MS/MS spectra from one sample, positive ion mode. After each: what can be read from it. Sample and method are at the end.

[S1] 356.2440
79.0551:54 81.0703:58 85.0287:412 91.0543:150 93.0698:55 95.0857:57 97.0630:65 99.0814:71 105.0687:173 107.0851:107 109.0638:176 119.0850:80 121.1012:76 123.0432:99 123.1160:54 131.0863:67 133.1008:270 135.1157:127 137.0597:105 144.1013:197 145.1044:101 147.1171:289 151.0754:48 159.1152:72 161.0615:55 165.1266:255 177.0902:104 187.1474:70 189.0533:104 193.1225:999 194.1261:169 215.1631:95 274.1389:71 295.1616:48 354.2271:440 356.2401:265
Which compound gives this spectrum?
Fragments are those of a acylcarnitine. Mass fits CAR 12:2;O, C19H33NO5, as [M+H]+. RT = 247 s.
Annotated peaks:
  356.2401 = C19H34NO5+ precursor
  215.1631 = C12H23O3+
  193.1225 = C12H17O2+
  187.1474 = C14H19+
  177.0902 = C11H13O2+
  165.1266 = C11H17O+
  151.0754 = C9H11O2+
  147.1171 = C11H15+
  144.1013 = C7H14NO2+
  137.0597 = C8H9O2+
  133.1008 = C10H13+
  131.0863 = C10H11+
  123.1160 = C9H15+
  123.0432 = C7H7O2+
  121.1012 = C9H13+
  119.0850 = C9H11+
  109.0638 = C7H9O+
  107.0851 = C8H11+
  99.0814 = C6H11O+
  95.0857 = C7H11+
  93.0698 = C7H9+
  91.0543 = C7H7+
  85.0287 = C4H5O2+
  81.0703 = C6H9+
  79.0551 = C6H7+

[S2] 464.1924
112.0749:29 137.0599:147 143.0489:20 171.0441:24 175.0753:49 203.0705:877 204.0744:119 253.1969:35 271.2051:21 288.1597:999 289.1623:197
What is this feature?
C23H30NO9+; most likely C23H29NO9 as [M+H]+. No structure assigned. Likely class: Organooxygen compounds. RT = 248 s.
Chance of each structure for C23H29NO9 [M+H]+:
  COc1cc(C=CC=CC(=O)N2CCCCC2)ccc1OC1OC(C(=O)O)C(O)C(O)C1O (in silico) (0.20)
  other (0.80)
Annotated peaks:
  288.1597 = C17H22NO3+
  203.0705 = C12H11O3+
  175.0753 = C11H11O2+
  137.0599 = C8H9O2+

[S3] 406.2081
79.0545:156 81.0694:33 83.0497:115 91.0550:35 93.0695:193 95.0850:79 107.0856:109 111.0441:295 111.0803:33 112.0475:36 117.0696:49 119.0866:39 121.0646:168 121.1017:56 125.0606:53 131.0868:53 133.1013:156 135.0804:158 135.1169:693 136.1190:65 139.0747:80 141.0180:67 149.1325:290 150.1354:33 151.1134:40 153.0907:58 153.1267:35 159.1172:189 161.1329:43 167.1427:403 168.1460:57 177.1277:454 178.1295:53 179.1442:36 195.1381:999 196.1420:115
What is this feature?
C18H32NO9+; most likely C18H28O9 as [M+NH4]+. No structure assigned. RT = 248 s.
Annotated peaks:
  195.1381 = C12H19O2+
  177.1277 = C12H17O+
  167.1427 = C11H19O+
  161.1329 = C12H17+
  159.1172 = C12H15+
  153.0907 = C9H13O2+
  149.1325 = C11H17+
  141.0180 = C6H5O4+
  139.0747 = C8H11O2+
  135.1169 = C10H15+
  135.0804 = C9H11O+
  133.1013 = C10H13+
  125.0606 = C7H9O2+
  121.1017 = C9H13+
  121.0646 = C8H9O+
  117.0696 = C9H9+
  111.0441 = C6H7O2+
  107.0856 = C8H11+
  95.0850 = C7H11+
  93.0695 = C7H9+
  83.0497 = C5H7O+
  79.0545 = C6H7+

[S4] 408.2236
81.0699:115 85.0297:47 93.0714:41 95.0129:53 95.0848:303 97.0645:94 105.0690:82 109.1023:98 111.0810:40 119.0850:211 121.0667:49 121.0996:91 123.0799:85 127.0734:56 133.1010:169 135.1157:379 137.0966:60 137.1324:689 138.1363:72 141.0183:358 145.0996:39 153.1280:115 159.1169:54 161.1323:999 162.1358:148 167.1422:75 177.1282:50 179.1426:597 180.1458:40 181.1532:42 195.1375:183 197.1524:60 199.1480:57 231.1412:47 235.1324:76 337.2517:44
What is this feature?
C18H34NO9+; most likely C18H30O9 as [M+NH4]+. No structure assigned. RT = 254 s.
Annotated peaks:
  199.1480 = C15H19+
  195.1375 = C12H19O2+
  179.1426 = C12H19O+
  177.1282 = C12H17O+
  167.1422 = C11H19O+
  161.1323 = C12H17+
  159.1169 = C12H15+
  153.1280 = C10H17O+
  141.0183 = C6H5O4+
  137.1324 = C10H17+
  137.0966 = C9H13O+
  133.1010 = C10H13+
  123.0799 = C8H11O+
  119.0850 = C9H11+
  105.0690 = C8H9+
  97.0645 = C6H9O+
  95.0848 = C7H11+
  95.0129 = C5H3O2+
  81.0699 = C6H9+

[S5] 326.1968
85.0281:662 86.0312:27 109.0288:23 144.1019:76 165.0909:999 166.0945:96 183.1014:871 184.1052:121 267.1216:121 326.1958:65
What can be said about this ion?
Lipid: CAR 10:3;O (C17H27NO5, [M+H]+). RT = 256 s.
Annotated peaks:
  326.1958 = C17H28NO5+ precursor
  267.1216 = C14H19O5+ (C3H9N lost)
  183.1014 = C10H15O3+
  165.0909 = C10H13O2+
  144.1019 = C7H14NO2+
  85.0281 = C4H5O2+

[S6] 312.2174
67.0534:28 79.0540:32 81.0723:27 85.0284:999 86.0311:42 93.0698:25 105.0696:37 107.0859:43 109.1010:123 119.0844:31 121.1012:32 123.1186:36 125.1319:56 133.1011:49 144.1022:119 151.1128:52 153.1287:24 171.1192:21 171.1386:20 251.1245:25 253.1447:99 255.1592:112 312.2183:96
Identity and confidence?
[M+H]+ of CAR 10:2, C17H29NO4 (rule-based lipid annotation). Double-bond position and branching are not determined. RT = 257 s.
Annotated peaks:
  312.2183 = C17H30NO4+ precursor
  255.1592 = C14H23O4+ (C3H7N lost)
  144.1022 = C7H14NO2+
  133.1011 = C10H13+
  125.1319 = C9H17+
  109.1010 = C8H13+
  107.0859 = C8H11+
  85.0284 = C4H5O2+

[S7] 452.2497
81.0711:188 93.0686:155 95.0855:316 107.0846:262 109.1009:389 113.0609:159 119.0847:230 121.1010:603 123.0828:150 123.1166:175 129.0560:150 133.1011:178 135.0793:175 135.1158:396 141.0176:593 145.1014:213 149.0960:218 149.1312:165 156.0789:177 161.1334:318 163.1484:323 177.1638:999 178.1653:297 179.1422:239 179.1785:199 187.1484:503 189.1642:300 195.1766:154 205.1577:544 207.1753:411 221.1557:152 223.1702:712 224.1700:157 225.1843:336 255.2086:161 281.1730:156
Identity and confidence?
C20H38NO10+; most likely C20H34O10 as [M+NH4]+. No structure assigned. RT = 260 s.
Annotated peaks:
  225.1843 = C14H25O2+
  205.1577 = C14H21O+
  189.1642 = C14H21+
  187.1484 = C14H19+
  179.1785 = C13H23+
  179.1422 = C12H19O+
  177.1638 = C13H21+
  163.1484 = C12H19+
  149.0960 = C10H13O+
  145.1014 = C11H13+
  141.0176 = C6H5O4+
  135.1158 = C10H15+
  133.1011 = C10H13+
  123.1166 = C9H15+
  121.1010 = C9H13+
  119.0847 = C9H11+
  109.1009 = C8H13+
  107.0846 = C8H11+
  95.0855 = C7H11+

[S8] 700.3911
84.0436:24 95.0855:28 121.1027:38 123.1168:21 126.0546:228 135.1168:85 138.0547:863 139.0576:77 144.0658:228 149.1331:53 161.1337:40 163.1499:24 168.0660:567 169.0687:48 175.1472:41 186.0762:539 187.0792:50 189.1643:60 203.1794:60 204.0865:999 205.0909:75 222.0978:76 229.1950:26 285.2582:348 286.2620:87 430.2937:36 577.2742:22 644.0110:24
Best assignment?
C35H58NO13+; most likely C35H57NO13 as [M+H]+. No structure assigned. Likely class: Steroids and steroid derivatives. RT = 261 s.
Annotated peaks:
  285.2582 = C21H33+
  222.0978 = C8H16NO6+
  204.0865 = C8H14NO5+
  203.1794 = C15H23+
  189.1643 = C14H21+
  186.0762 = C8H12NO4+
  175.1472 = C13H19+
  168.0660 = C8H10NO3+
  149.1331 = C11H17+
  144.0658 = C6H10NO3+
  138.0547 = C7H8NO2+
  135.1168 = C10H15+
  126.0546 = C6H8NO2+

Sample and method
Source: Homo sapiens
Acquired on: maXis
Study design: Pregnant participants took a probiotic supplement intended to promote a vaginal microbiome associated with lower risk of spontaneous preterm birth. Vaginal swabs, rectal swabs and urine were collected before and after supplementation and profiled by untargeted LC-MS/MS.
Sample: material: urine; treatment: before probiotic supplement; clinical group: pregnant; method: C18 RP-UHPLC, positive, Bruker maXis Impact
Data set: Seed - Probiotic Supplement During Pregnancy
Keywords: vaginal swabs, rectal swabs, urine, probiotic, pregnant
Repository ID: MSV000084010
